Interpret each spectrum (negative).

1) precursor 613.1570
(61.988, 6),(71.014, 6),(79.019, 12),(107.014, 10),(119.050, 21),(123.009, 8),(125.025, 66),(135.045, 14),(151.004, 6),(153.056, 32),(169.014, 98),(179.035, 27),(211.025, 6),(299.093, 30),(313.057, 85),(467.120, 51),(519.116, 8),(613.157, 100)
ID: Assigned ions: 313.057 C13H13O9-, 169.014 C7H5O5-, 125.025 C6H5O3-. The ion is C30H29O14-. Collision energy 27.5.

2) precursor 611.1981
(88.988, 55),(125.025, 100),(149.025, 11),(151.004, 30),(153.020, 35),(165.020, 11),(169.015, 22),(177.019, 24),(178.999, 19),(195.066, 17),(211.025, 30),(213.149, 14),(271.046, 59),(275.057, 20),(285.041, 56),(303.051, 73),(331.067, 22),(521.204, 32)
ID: Peaks explained: 303.051 C15H11O7-, 285.041 C15H9O6-, 271.046 C11H11O8-, 125.025 C6H5O3-. Formula only (level 4): C28H36O15, [M-H]-. Collision energy 27.5.

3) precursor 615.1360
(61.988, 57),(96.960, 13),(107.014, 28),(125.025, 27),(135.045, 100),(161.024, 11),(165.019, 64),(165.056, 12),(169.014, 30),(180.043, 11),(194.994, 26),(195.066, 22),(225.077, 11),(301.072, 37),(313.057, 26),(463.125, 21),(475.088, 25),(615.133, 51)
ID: Fragment formulas: 313.057 C13H13O9-, 301.072 C16H13O6-, 169.014 C7H5O5-, 165.019 C8H5O4-, 135.045 C8H7O2-, 125.025 C6H5O3-. The ion is C29H27O15-. Collision energy 27.5.

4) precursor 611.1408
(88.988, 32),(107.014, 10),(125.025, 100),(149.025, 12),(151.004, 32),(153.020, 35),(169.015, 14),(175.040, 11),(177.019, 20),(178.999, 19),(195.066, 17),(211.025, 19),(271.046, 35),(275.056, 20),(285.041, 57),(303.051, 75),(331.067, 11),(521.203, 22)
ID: Peaks explained: 303.051 C15H11O7-, 285.041 C15H9O6-, 125.025 C6H5O3-. Ion C30H27O14-, likely [M-H]- of C30H28O14; structure open. Likely class: Flavonoids. Collision energy 27.5.
Ranked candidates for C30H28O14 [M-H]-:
- 0.13 O=C(C=Cc1ccc(O)cc1)OCC1OC(Oc2cc(O)c3c(c2)OC(c2ccc(O)c(O)c2)C(O)C3=O)C(O)C(O)C1O (in silico)
- 0.87 not listed

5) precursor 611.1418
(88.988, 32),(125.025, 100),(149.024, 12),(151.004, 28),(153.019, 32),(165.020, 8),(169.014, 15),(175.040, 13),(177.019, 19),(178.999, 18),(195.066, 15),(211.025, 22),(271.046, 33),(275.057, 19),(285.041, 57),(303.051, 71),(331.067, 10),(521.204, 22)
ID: Fragment formulas: 303.051 C15H11O7-, 285.041 C15H9O6-, 125.025 C6H5O3-. Ion C30H27O14-, likely [M-H]- of C30H28O14; structure open. Likely class: Flavonoids. Collision energy 27.5.
Ranked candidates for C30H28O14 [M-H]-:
- 0.13 O=C(C=Cc1ccc(O)cc1)OCC1OC(Oc2cc(O)c3c(c2)OC(c2ccc(O)c(O)c2)C(O)C3=O)C(O)C(O)C1O (in silico)
- 0.87 not listed

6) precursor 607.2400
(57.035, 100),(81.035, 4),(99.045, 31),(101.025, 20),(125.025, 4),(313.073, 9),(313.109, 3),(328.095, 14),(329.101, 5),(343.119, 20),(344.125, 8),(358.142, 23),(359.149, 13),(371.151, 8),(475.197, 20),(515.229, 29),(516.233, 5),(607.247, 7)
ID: Main product ions: 515.229 C28H35O9-, 99.045 C5H7O2-, 57.035 C3H5O-. Ion C30H39O13-, likely [M-H]- of C30H40O13; structure open. Collision energy 27.5.

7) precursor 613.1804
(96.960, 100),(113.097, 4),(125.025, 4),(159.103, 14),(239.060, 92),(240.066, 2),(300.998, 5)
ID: Unknown. Collision energy 27.5.

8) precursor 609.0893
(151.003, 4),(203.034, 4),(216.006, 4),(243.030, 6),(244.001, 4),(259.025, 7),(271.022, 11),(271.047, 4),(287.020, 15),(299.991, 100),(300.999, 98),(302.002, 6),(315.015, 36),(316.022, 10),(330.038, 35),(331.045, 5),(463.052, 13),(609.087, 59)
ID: Fragments: 463.052 C20H15O13-, 259.025 C13H7O6-, 243.030 C13H7O5-. Ion C29H21O15-, likely [M-H]- of C29H22O15; structure open. Likely class: Tannins. Collision energy 27.5.
Ranked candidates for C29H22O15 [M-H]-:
- 0.09 O=C(C=Cc1ccc(O)cc1)OCC1OC(Oc2cc3c(=O)oc4c(O)c(O)cc5c(=O)oc(c2O)c3c45)C(O)C(O)C1O (in silico)
- 0.03 O=C(C=Cc1ccc(O)cc1)OC1C(O)C(CO)OC(Oc2cc3c(=O)oc4c(O)c(O)cc5c(=O)oc(c2O)c3c45)C1O (in silico)
- 0.88 not listed

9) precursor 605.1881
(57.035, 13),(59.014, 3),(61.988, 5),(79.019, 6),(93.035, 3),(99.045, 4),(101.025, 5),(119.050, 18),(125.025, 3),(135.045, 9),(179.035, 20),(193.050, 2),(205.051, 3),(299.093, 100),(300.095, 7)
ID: Peaks explained: 299.093 C17H15O5-, 179.035 C9H7O4-, 135.045 C8H7O2-, 119.050 C8H7O-, 79.019 C5H3O-, 57.035 C3H5O-. Ion C29H33O14-, likely [M-H]- of C29H34O14; structure open. Likely class: Flavonoids. Collision energy 27.5.
Ranked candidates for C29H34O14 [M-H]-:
- 0.24 Cc1c(O)c2c(c(C)c1OC1OC(COC(=O)CC(C)(O)CC(=O)O)C(O)C(O)C1O)OC(c1ccc(O)cc1)CC2=O (in silico)
- 0.76 not listed

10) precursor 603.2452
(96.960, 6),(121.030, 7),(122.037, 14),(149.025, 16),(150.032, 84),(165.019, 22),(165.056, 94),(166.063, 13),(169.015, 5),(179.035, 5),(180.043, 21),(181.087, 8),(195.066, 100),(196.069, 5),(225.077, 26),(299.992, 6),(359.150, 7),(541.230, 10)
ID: Assigned ions: 225.077 C11H13O5-, 195.066 C10H11O4-, 165.056 C9H9O3-, 165.019 C8H5O4-. Ion C31H39O12-, likely [M-H]- of C31H40O12; structure open. Likely class: Dibenzylbutane lignans. Collision energy 27.5.
Ranked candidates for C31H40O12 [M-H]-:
- 0.18 COc1cc(C(O)C(CO)Oc2ccc(C(O)C(CO)Oc3c(OC)cc(CCCO)cc3OC)cc2OC)ccc1O
- 0.11 COc1cc(C(O)C(CO)Oc2c(OC)cc(C(O)C(CO)Oc3ccc(CCCO)cc3OC)cc2OC)ccc1O (in silico)
- 0.71 not listed

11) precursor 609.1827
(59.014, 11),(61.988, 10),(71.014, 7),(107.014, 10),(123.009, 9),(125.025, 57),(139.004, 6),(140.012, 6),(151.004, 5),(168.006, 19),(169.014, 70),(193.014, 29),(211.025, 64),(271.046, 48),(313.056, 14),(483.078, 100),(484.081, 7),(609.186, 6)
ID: Main product ions: 483.078 C20H19O14-, 271.046 C11H11O8-, 211.025 C9H7O6-, 193.014 C9H5O5-, 169.014 C7H5O5-, 125.025 C6H5O3-. The ion is C28H33O15-. Collision energy 27.5.

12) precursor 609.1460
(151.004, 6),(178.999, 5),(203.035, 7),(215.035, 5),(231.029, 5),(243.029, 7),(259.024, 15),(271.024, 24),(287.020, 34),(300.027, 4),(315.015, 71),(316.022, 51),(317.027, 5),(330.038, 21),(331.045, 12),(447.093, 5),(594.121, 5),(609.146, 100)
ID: Ion C27H29O16-, likely [M-H]- of C27H30O16; structure open. Likely class: Flavonoids. Collision energy 27.5.

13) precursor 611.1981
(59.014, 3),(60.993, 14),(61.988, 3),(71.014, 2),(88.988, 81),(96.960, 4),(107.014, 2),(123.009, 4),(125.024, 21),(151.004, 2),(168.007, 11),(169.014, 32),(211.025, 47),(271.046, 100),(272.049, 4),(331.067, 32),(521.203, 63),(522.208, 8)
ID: Fragment formulas: 521.203 C26H33O11-, 271.046 C11H11O8-, 88.988 C2HO4-. The ion is C28H35O15-. Collision energy 27.5.

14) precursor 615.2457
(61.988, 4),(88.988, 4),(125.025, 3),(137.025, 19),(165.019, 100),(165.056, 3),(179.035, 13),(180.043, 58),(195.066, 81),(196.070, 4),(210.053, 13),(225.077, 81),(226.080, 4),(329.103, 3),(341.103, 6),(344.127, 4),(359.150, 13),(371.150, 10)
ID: Assigned ions: 359.150 C20H23O6-, 225.077 C11H13O5-, 195.066 C10H11O4-, 179.035 C9H7O4-, 165.019 C8H5O4-, 137.025 C7H5O3-. Ion C32H39O12-, likely [M-H]- of C32H40O12; structure open. Collision energy 27.5.
Ranked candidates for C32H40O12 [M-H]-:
- 0.14 COc1cc(C(O)C(CO)Oc2c(OC)cc(C3Oc4c(OC)cc(CCCO)cc4C3CO)cc2OC)cc(OC)c1O (in silico)
- 0.86 not listed

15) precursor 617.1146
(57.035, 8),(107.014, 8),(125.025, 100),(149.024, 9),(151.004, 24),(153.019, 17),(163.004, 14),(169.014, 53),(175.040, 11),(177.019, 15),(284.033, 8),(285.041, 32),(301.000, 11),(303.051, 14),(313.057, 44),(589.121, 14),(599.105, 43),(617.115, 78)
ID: Main product ions: 169.014 C7H5O5-, 125.025 C6H5O3-. Ion C28H25O16-, likely [M-H]- of C28H26O16; structure open. Collision energy 27.5.
Ranked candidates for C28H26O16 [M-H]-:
- 0.10 O=C(OCC1OC(Oc2cc(O)c3c(c2)OC(c2ccc(O)c(O)c2)C(O)C3=O)C(O)C(O)C1O)c1cc(O)c(O)c(O)c1 (in silico)
- 0.90 not listed

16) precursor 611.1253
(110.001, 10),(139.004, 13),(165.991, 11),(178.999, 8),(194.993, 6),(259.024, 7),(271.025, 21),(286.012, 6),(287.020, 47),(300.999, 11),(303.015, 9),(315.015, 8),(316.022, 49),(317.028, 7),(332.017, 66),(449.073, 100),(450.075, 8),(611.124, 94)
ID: Ion C26H27O17-, likely [M-H]- of C26H28O17; structure open. Collision energy 27.5.

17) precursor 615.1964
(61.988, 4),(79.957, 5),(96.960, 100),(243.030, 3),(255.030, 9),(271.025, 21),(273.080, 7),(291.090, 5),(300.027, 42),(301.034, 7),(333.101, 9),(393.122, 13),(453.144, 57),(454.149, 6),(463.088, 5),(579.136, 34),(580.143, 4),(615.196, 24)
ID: No annotation. Collision energy 27.5.

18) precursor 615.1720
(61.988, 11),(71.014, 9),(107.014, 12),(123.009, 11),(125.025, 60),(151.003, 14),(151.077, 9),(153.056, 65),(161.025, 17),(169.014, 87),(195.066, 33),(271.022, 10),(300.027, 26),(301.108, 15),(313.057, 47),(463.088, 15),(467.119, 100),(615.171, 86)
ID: Fragment formulas: 467.119 C21H23O12-, 169.014 C7H5O5-. The ion is C30H31O14-. Collision energy 27.5.

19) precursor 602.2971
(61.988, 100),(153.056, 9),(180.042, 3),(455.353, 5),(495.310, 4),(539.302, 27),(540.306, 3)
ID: No confident match or formula. Collision energy 27.5.

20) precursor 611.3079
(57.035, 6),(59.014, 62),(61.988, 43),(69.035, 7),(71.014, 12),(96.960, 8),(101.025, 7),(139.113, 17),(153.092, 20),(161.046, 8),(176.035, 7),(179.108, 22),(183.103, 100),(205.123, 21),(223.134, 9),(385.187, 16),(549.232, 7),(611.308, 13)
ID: Fragments: 205.123 C13H17O2-, 183.103 C10H15O3-, 179.108 C11H15O2-, 153.092 C9H13O2-, 139.113 C9H15O-, 59.014 C2H3O2-. The ion is C31H47O12-. Collision energy 27.5.

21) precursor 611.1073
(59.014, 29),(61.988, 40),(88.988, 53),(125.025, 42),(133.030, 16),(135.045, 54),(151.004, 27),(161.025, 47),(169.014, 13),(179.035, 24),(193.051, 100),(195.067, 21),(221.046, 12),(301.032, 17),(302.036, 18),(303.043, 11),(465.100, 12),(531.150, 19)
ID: Peaks explained: 193.051 C10H9O4-, 135.045 C8H7O2-, 88.988 C2HO4-. The ion is C26H27O15S-. Collision energy 27.5.

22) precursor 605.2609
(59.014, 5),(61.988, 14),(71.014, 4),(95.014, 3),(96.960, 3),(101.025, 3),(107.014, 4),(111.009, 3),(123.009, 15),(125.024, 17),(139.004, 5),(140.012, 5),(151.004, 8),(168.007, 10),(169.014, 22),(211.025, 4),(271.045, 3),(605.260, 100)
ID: Peaks explained: 211.025 C9H7O6-, 169.014 C7H5O5-, 125.024 C6H5O3-, 111.009 C5H3O3-, 71.014 C3H3O2-, 59.014 C2H3O2-. The ion is C31H41O12-. Collision energy 27.5.

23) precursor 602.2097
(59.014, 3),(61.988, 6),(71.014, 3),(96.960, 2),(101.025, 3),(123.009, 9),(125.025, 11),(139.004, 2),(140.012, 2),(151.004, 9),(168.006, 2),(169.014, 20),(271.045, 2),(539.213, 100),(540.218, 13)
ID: Not annotated. Collision energy 27.5.

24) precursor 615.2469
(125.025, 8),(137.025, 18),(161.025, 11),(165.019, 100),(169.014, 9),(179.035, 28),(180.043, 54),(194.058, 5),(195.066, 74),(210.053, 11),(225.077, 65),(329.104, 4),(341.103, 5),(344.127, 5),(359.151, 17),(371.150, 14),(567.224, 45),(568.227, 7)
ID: Main product ions: 195.066 C10H11O4-, 165.019 C8H5O4-. Ion C32H39O12-, likely [M-H]- of C32H40O12; structure open. Collision energy 27.5.
Ranked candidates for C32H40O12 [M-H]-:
- 0.14 COc1cc(C(O)C(CO)Oc2c(OC)cc(C3Oc4c(OC)cc(CCCO)cc4C3CO)cc2OC)cc(OC)c1O (in silico)
- 0.86 not listed

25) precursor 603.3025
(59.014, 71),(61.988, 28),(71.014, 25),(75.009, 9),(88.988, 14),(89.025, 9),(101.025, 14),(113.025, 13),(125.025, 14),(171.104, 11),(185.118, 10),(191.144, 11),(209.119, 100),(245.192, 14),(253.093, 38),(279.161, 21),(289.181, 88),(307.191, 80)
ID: Main product ions: 307.191 C18H27O4-, 289.181 C18H25O3-, 209.119 C12H17O3-. The ion is C29H47O13-. Collision energy 27.5.

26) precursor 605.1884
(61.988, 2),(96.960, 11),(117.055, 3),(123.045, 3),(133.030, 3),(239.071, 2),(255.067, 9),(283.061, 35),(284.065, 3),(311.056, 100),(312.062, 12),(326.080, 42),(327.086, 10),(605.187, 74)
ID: Fragment formulas: 311.056 C17H11O6-, 283.061 C16H11O5-, 255.067 C15H11O4-. Ion C29H33O14-, likely [M-H]- of C29H34O14; structure open. Collision energy 27.5.

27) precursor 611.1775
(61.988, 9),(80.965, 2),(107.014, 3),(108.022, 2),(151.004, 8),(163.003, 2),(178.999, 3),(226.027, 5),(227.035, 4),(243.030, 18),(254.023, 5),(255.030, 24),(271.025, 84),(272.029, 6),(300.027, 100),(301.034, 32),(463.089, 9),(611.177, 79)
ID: Peaks explained: 463.089 C21H19O12-, 243.030 C13H7O5-, 227.035 C13H7O4-. Ion C31H31O13-, likely [M-H]- of C31H32O13; structure open. Likely class: Flavonoids. Collision energy 27.5.

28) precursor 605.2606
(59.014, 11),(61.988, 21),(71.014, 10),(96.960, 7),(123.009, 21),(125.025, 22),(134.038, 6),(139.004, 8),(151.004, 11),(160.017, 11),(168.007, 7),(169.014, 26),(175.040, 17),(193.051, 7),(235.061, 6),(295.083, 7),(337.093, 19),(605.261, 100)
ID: Main product ions: 337.093 C16H17O8-, 175.040 C10H7O3-, 169.014 C7H5O5-, 125.025 C6H5O3-. The ion is C31H41O12-. Collision energy 27.5.

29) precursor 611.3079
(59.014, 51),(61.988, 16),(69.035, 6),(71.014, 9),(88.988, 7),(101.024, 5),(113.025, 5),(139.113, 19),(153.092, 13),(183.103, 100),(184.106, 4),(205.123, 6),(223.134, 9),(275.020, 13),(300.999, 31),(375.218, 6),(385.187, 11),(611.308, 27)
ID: Main product ions: 183.103 C10H15O3-, 139.113 C9H15O-, 59.014 C2H3O2-. The ion is C31H47O12-. Collision energy 27.5.

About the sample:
Organism listed for the study: Syzygium hancei
Acquired on: Q Exactive
Study: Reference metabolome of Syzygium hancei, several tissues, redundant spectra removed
